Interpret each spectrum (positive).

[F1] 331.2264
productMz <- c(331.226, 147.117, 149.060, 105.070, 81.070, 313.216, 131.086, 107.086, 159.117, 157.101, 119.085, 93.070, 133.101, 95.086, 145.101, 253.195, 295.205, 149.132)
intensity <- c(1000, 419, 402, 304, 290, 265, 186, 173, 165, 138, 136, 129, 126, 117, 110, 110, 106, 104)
The ion is C21H31O3+. Eluted at 3.0 min.
Assigned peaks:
81.070: C6H9+
93.070: C7H9+
95.086: C7H11+
105.070: C8H9+
107.086: C8H11+
119.085: C9H11+
131.086: C10H11+
133.101: C10H13+
145.101: C11H13+
147.117: C11H15+
149.060: C9H9O2+
149.132: C11H17+
157.101: C12H13+
159.117: C12H15+
253.195: C19H25+ (loss of C2H6O3)
295.205: C21H27O+ (loss of 2 H2O)
313.216: C21H29O2+ (loss of H2O)
331.226: C21H31O3+ precursor

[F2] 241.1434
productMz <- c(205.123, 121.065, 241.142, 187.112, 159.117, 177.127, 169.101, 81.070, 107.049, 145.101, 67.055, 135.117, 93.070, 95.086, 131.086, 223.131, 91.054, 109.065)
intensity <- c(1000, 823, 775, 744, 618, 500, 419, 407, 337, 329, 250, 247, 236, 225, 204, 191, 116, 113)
No annotation. Eluted at 3.0 min.

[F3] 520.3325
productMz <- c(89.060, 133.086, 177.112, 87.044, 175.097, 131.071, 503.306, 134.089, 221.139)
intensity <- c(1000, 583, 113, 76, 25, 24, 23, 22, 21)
undecaethylene glycol, C22H46O12, [M+NH4]+, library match (level 2). SMILES O(CCOCCOCCO)CCOCCOCCOCCOCCOCCOCCOCCO. Compound class: Organic oxygen compounds / Organooxygen compounds. Eluted at 2.9 min.
Assigned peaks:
87.044: C4H7O2+
89.060: C4H9O2+ (*CCOCCO)
131.071: C6H11O3+
133.086: C6H13O3+ (*CCOCCOCCO)
175.097: C8H15O4+
177.112: C8H17O4+ (*CCOCCOCCOCCO)
221.139: C10H21O5+ (*CCOCCOCCOCCOCCO)
503.306: C22H47O12+ (loss of NH3)

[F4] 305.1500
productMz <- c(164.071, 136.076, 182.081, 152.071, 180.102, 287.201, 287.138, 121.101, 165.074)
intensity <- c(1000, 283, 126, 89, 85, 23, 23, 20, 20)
The ion is C16H21N2O4+. Class: Pyridines and derivatives. Eluted at 3.0 min.
Assigned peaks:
136.076: C8H10NO+
152.071: C8H10NO2+
164.071: C9H10NO2+
180.102: C10H14NO2+
182.081: C9H12NO3+

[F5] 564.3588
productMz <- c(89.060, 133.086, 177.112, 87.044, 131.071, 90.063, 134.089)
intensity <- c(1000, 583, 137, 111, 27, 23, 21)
Neutral formula C24H50O13 ([M+NH4]+); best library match dodecaethylene glycol, SMILES OCCOCCOCCOCCOCCOCCOCCOCCOCCOCCOCCOCCO. (Organic oxygen compounds / Organooxygen compounds). Eluted at 3.0 min.
Assigned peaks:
87.044: C4H7O2+
89.060: C4H9O2+ (*CCOCCO)
131.071: C6H11O3+
133.086: C6H13O3+ (*CCOCCOCCO)
177.112: C8H17O4+ (*CCOCCOCCOCCO)

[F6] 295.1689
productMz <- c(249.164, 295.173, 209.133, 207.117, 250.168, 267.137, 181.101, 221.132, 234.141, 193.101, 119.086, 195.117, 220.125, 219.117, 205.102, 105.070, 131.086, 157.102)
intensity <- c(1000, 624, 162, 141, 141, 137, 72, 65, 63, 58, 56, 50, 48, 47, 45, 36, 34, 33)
Unassigned. Eluted at 2.9 min.

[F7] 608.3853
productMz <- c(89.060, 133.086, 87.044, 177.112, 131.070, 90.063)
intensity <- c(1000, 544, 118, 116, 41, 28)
Tentative: HO-PEG13-OH (C26H54O14, [M+NH4]+), OCCOCCOCCOCCOCCOCCOCCOCCOCCOCCOCCOCCOCCO, or a close isomer. Eluted at 3.0 min.
Assigned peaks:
87.044: C4H7O2+
89.060: C4H9O2+
133.086: C6H13O3+
177.112: C8H17O4+

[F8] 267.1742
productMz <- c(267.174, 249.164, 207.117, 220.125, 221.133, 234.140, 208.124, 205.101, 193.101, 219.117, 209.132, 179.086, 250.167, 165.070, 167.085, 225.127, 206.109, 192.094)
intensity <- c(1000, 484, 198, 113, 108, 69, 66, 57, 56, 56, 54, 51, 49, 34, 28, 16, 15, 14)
The ion is C19H23O+. Eluted at 2.9 min.
Assigned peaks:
165.070: C13H9+
167.085: C13H11+
179.086: C14H11+ (loss of C5H12O)
193.101: C15H13+ (loss of C4H10O)
205.101: C16H13+ (loss of C3H10O)
207.117: C16H15+ (loss of C3H8O)
209.132: C16H17+ (loss of C3H6O)
219.117: C17H15+ (loss of C2H8O)
220.125: C17H16+•
221.133: C17H17+ (loss of C2H6O)
234.140: C18H18+•
249.164: C19H21+ (loss of H2O)
267.174: C19H23O+ precursor

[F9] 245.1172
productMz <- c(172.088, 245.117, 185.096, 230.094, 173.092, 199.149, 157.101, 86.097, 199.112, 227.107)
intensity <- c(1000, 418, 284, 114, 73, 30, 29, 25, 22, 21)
The ion is C15H17O3+. Eluted at 2.8 min.
Assigned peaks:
172.088: C12H12O+•
185.096: C13H13O+ (loss of C2H4O2)
230.094: C14H14O3+•
245.117: C15H17O3+ precursor

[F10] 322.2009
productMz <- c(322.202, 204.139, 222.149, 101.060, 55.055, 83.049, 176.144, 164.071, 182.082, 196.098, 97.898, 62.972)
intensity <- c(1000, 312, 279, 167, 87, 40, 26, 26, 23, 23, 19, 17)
The ion is C18H28NO4+. Eluted at 2.8 min.
Assigned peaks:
55.055: C4H7+
83.049: C5H7O+
101.060: C5H9O2+
164.071: C9H10NO2+
176.144: C12H18N+
182.082: C9H12NO3+
196.098: C10H14NO3+
204.139: C13H18NO+
222.149: C13H20NO2+
322.202: C18H28NO4+ precursor

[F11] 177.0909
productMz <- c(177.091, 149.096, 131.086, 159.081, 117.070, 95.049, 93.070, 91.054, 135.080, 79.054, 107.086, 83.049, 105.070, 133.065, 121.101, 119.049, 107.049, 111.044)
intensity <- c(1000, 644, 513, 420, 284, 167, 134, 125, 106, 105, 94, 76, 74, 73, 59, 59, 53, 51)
Ion C11H13O2+, likely [M+H]+ of C11H12O2; structure open. Eluted at 2.6 min.
Ranked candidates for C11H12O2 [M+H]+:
tetracyclo[6.3.0.02,6.05,9]undecane-3,11-dione, O=C1CC2C3CC(=O)C4C3CC2C14 (6%)
2,3a,5,6,7,7a-hexahydro-1H-cyclopenta[a]pentalene-3,4-dione, O=C1CCC2=C1C1C(=O)CCC1C2 (4%)
none of these (90%)
Assigned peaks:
79.054: C6H7+ (loss of C5H6O2)
83.049: C5H7O+ (loss of C6H6O)
91.054: C7H7+ (loss of C4H6O2)
93.070: C7H9+ (loss of C4H4O2)
95.049: C6H7O+ (loss of C5H6O)
105.070: C8H9+ (loss of C3H4O2)
107.049: C7H7O+ (loss of C4H6O)
107.086: C8H11+ (loss of C3H2O2)
111.044: C6H7O2+ (loss of C5H6)
117.070: C9H9+ (loss of C2H4O2)
119.049: C8H7O+ (loss of C3H6O)
121.101: C9H13+ (loss of C2O2)
131.086: C10H11+ (loss of CH2O2)
133.065: C9H9O+ (loss of C2H4O)
135.080: C9H11O+ (loss of C2H2O)
149.096: C10H13O+ (loss of CO)
159.081: C11H11O+ (loss of H2O)
177.091: C11H13O2+ precursor

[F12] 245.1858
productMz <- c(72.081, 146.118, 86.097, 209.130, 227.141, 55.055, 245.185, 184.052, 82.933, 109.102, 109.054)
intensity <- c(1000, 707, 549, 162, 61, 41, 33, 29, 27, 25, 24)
Ion C12H25N2O3+, likely [M+H]+ of C12H24N2O3; structure open. Eluted at 2.7 min.
Assigned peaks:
55.055: C4H7+
72.081: C4H10N+
86.097: C5H12N+
146.118: C7H16NO2+ (loss of C5H9NO)
245.185: C12H25N2O3+ precursor

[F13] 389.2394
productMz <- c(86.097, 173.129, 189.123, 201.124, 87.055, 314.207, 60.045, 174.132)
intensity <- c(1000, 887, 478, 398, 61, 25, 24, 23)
Ion C17H33N4O6+, likely [M+H]+ of C17H32N4O6; structure open. Class: Polypeptides. Eluted at 2.6 min.
Ranked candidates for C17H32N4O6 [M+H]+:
CC(C)CC(NC(=O)C(N)CO)C(=O)NC(CC(C)C)C(=O)NCC(=O)O (in silico) (12%)
CCC(C)C(NC(=O)C(N)CO)C(=O)NC(CC(C)C)C(=O)NCC(=O)O (in silico) (3%)
none of these (85%)
Assigned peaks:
86.097: C5H12N+
87.055: C3H7N2O+
173.129: C8H17N2O2+
189.123: C8H17N2O3+
201.124: C9H17N2O3+

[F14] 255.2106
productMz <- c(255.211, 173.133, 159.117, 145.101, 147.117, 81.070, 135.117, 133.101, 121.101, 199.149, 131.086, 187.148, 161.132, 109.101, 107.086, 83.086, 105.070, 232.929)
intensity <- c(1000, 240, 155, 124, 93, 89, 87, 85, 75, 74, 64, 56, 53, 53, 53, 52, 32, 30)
The ion is C19H27+. Class: Steroids and steroid derivatives. Eluted at 2.9 min.
Assigned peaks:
81.070: C6H9+
83.086: C6H11+
105.070: C8H9+
107.086: C8H11+
109.101: C8H13+
121.101: C9H13+
131.086: C10H11+
133.101: C10H13+
135.117: C10H15+
145.101: C11H13+
147.117: C11H15+
159.117: C12H15+ (loss of C7H12)
161.132: C12H17+ (loss of C7H10)
173.133: C13H17+ (loss of C6H10)
187.148: C14H19+ (loss of C5H8)
199.149: C15H19+ (loss of C4H8)
255.211: C19H27+ precursor

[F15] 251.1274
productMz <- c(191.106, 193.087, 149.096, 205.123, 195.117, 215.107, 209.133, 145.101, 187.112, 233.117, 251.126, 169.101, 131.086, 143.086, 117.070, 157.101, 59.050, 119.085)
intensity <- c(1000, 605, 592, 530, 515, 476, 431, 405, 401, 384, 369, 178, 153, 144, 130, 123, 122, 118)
Ion C14H19O4+, likely [M+H]+ of C14H18O4; structure open. Eluted at 2.9 min.
Assigned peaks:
59.050: C3H7O+
117.070: C9H9+
119.085: C9H11+
131.086: C10H11+
143.086: C11H11+
145.101: C11H13+
149.096: C10H13O+
157.101: C12H13+ (loss of C2H6O4)
169.101: C13H13+ (loss of CH6O4)
187.112: C13H15O+ (loss of CH2O2 + H2O)
191.106: C12H15O2+ (loss of C2H4O2)
193.087: C11H13O3+ (loss of C3H6O)
205.123: C13H17O2+ (loss of CH2O2)
215.107: C14H15O2+ (loss of 2 H2O)
233.117: C14H17O3+ (loss of H2O)
251.126: C14H19O4+ precursor

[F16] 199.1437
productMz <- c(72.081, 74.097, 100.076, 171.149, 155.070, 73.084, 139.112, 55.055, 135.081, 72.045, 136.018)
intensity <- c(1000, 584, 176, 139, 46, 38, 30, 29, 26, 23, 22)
The ion is C10H19N2O2+. Eluted at 2.5 min.
Ranked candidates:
3,6-Diisopropylpiperazine-2,5-dione, CC(C)C1NC(=O)C(C(C)C)NC1=O as [M+H]+ (18%)
3-propan-2-yl-6-propylpiperazine-2,5-dione, CCCC1NC(=O)C(C(C)C)NC1=O as [M+H]+ (4%)
Valylvaline, CC(C)C(N)C(=O)NC(C(=O)O)C(C)C as [M+H-H2O]+ (4%)
none of these (74%)
Assigned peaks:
72.081: C4H10N+
74.097: C4H12N+
100.076: C5H10NO+ (loss of C5H9NO)
171.149: C9H19N2O+ (loss of CO)

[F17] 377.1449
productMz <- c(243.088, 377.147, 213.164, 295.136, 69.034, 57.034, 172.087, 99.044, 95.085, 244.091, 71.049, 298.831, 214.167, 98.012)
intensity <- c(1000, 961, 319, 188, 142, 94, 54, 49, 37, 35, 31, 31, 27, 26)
[M+H]+ of C17H20N4O6. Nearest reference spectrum Riboflavin, Cc1cc2nc3c(O)nc(=O)nc-3n(CC(O)C(O)C(O)CO)c2cc1C; the fit is partial, so an isomer is as likely. Eluted at 2.5 min.
Assigned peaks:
57.034: C3H5O+
69.034: C4H5O+
71.049: C4H7O+
99.044: C5H7O2+
172.087: C10H10N3+
243.088: C12H11N4O2+
377.147: C17H21N4O6+ precursor

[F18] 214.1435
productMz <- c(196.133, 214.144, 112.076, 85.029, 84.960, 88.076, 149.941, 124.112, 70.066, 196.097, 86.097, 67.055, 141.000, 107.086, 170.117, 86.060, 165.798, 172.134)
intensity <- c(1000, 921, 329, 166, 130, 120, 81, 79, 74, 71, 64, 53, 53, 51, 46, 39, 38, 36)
The ion is C11H20NO3+. Eluted at 2.6 min.
Assigned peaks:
67.055: C5H7+
70.066: C4H8N+
85.029: C4H5O2+
86.097: C5H12N+
88.076: C4H10NO+
107.086: C8H11+
112.076: C6H10NO+
124.112: C8H14N+ (loss of C3H6O3)
170.117: C9H16NO2+ (loss of C2H4O)
196.133: C11H18NO2+ (loss of H2O)
214.144: C11H20NO3+ precursor

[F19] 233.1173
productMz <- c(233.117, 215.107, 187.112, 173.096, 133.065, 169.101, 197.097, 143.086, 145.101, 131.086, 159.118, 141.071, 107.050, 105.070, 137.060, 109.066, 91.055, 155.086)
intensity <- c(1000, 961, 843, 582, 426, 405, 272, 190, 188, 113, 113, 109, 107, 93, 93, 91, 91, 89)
The ion is C14H17O3+. May be an in-source fragment of F15. Eluted at 2.9 min.
Assigned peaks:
91.055: C7H7+
105.070: C8H9+
107.050: C7H7O+
109.066: C7H9O+
131.086: C10H11+
133.065: C9H9O+
137.060: C8H9O2+ (loss of C6H8O)
141.071: C11H9+ (loss of C3H8O3)
143.086: C11H11+ (loss of C3H6O3)
145.101: C11H13+ (loss of C3H4O3)
155.086: C12H11+ (loss of C2H6O3)
159.118: C12H15+ (loss of C2H2O3)
169.101: C13H13+ (loss of CH2O2 + H2O)
173.096: C12H13O+ (loss of C2H4O2)
187.112: C13H15O+ (loss of CH2O2)
197.097: C14H13O+ (loss of 2 H2O)
215.107: C14H15O2+ (loss of H2O)
233.117: C14H17O3+ precursor

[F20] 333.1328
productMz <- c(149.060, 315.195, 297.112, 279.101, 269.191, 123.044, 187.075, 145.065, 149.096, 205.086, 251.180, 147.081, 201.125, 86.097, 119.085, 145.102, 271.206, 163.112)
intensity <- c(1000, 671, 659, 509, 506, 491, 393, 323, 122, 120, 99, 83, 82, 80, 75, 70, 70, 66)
The ion is C18H21O6+. Eluted at 2.7 min.
Assigned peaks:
119.085: C9H11+
123.044: C7H7O2+
145.065: C10H9O+
145.102: C11H13+
147.081: C10H11O+
149.060: C9H9O2+
149.096: C10H13O+
163.112: C11H15O+
187.075: C12H11O2+
205.086: C12H13O3+
279.101: C18H15O3+ (loss of 3 H2O)
297.112: C18H17O4+ (loss of 2 H2O)

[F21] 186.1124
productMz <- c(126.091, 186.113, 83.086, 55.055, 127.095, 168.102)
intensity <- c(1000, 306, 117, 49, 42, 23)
The ion is C9H16NO3+. Eluted at 2.7 min.
Assigned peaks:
55.055: C4H7+
83.086: C6H11+
126.091: C7H12NO+ (loss of C2H4O2)
186.113: C9H16NO3+ precursor

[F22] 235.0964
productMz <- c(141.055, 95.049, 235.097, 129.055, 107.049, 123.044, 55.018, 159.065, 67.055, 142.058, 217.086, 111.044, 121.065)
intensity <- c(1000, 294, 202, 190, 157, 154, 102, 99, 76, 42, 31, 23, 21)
The ion is C13H15O4+. Eluted at 3.0 min.
Assigned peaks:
55.018: C3H3O+
67.055: C5H7+
95.049: C6H7O+
107.049: C7H7O+
123.044: C7H7O2+
129.055: C6H9O3+
141.055: C7H9O3+ (loss of C6H6O)
159.065: C7H11O4+ (loss of C6H4)
235.097: C13H15O4+ precursor

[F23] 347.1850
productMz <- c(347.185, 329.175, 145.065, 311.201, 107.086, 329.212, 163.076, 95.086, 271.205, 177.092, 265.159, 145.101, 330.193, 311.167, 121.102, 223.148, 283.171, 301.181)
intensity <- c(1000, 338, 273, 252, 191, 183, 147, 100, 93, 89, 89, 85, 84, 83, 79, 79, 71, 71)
The ion is C20H27O5+. Eluted at 3.0 min.
Ranked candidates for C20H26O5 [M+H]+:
Macrocalin A, C=C1C(=O)C23CC1CCC2C12COC(O)C1C(C)(C)CCC2OC3=O (8%)
C=C1C(=O)C23CC1CC(O)C2C1(C)CCCC2(C)C(=O)OC(C21)C3O (4%)
none of these (88%)
Assigned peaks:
95.086: C7H11+
107.086: C8H11+
121.102: C9H13+
145.065: C10H9O+
145.101: C11H13+
163.076: C10H11O2+
177.092: C11H13O2+
223.148: C17H19+
265.159: C19H21O+ (loss of CH6O4)
301.181: C19H25O3+ (loss of CH2O2)
329.175: C20H25O4+ (loss of H2O)
347.185: C20H27O5+ precursor

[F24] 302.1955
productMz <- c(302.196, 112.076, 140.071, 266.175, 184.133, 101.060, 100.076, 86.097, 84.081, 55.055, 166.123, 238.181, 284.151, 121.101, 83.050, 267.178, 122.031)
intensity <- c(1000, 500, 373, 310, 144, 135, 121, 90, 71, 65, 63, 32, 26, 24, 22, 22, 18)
Ion C15H28NO5+, likely [M+H]+ of C15H27NO5; structure open. Eluted at 2.6 min.
Assigned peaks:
55.055: C4H7+
83.050: C5H7O+
84.081: C5H10N+
86.097: C5H12N+
100.076: C5H10NO+
101.060: C5H9O2+
112.076: C6H10NO+
121.101: C9H13+
140.071: C7H10NO2+
166.123: C10H16NO+
184.133: C10H18NO2+
238.181: C14H24NO2+ (loss of CH2O2 + H2O)
266.175: C15H24NO3+ (loss of 2 H2O)
302.196: C15H28NO5+ precursor

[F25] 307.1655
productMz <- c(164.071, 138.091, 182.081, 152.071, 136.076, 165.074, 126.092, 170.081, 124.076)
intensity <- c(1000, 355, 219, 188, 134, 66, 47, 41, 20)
The ion is C16H23N2O4+. Eluted at 3.0 min.
Assigned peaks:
126.092: C7H12NO+
136.076: C8H10NO+
138.091: C8H12NO+
152.071: C8H10NO2+
164.071: C9H10NO2+
170.081: C8H12NO3+
182.081: C9H12NO3+

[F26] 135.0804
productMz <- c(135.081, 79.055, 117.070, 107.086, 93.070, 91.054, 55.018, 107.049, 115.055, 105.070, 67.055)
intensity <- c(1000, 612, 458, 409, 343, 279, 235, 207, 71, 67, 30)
The ion is C9H11O+. Eluted at 3.0 min.
Ranked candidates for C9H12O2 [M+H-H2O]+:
3a-hydroxy-5,6,7,7a-tetrahydro-4H-inden-1-one, O=C1C=CC2(O)CCCCC12 (5%)
7-hydroxy-3a,4,5,6,7,7a-hexahydroinden-1-one, O=C1C=CC2CCCC(O)C12 (3%)
3-(cyclohexen-1-yl)prop-2-enoic acid, O=C(O)C=CC1=CCCCC1 (3%)
none of these (89%)
Assigned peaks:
55.018: C3H3O+ (loss of C6H8)
67.055: C5H7+ (loss of C4H4O)
79.055: C6H7+ (loss of C3H4O)
91.054: C7H7+ (loss of C2H4O)
93.070: C7H9+ (loss of C2H2O)
105.070: C8H9+ (loss of CH2O)
107.049: C7H7O+ (loss of C2H4)
107.086: C8H11+ (loss of CO)
117.070: C9H9+ (loss of H2O)
135.081: C9H11O+ precursor

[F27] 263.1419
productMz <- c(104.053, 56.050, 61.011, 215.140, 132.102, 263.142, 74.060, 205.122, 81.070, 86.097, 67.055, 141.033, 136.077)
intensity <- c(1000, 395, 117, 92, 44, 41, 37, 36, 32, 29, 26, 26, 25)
Ion C11H23N2O3S+, likely [M+H]+ of C11H22N2O3S; structure open. Eluted at 2.8 min.
Ranked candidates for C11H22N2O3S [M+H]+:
methionylisoleucine, CCC(C)C(NC(=O)C(N)CCSC)C(=O)O (30%)
Met-Leu, CSCCC(N)C(=O)NC(CC(C)C)C(=O)O (17%)
none of these (53%)
Assigned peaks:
56.050: C3H6N+
61.011: C2H5S+
104.053: C4H10NS+
132.102: C6H14NO2+
215.140: C10H19N2O3+ (loss of CH4S)
263.142: C11H23N2O3S+ precursor

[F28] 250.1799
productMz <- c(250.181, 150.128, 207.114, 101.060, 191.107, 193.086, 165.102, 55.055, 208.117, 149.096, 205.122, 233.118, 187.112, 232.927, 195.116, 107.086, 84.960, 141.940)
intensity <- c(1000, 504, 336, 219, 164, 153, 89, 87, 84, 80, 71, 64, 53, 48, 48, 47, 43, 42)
The ion is C15H24NO2+. Eluted at 2.9 min.
Assigned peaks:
55.055: C4H7+
101.060: C5H9O2+
107.086: C8H11+
149.096: C10H13O+
150.128: C10H16N+
187.112: C13H15O+ (loss of C2H9NO)
191.107: C12H15O2+ (loss of C3H9N)
205.122: C13H17O2+ (loss of C2H7N)
250.181: C15H24NO2+ precursor

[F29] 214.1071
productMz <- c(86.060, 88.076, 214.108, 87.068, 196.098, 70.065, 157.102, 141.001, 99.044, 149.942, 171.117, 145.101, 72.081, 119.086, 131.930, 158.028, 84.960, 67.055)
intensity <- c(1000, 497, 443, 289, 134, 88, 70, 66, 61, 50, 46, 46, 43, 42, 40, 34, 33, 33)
The ion is C10H16NO4+. Eluted at 3.0 min.
Assigned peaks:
70.065: C4H8N+
72.081: C4H10N+
86.060: C4H8NO+
88.076: C4H10NO+
99.044: C5H7O2+
119.086: C9H11+ (loss of CH5NO4)
214.108: C10H16NO4+ precursor

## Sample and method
Sample origin: Rattus norvegicus
Mass spectrometer: Q Exactive
Study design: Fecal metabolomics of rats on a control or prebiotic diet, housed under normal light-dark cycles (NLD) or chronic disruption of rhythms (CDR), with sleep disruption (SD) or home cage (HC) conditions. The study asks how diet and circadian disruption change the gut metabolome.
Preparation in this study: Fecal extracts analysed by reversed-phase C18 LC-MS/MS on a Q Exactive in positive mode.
This injection: setting: chronic disruption of rhythms; treatment: control diet; material: feces
Title: ONR Primary - Rat - fecal
Accession: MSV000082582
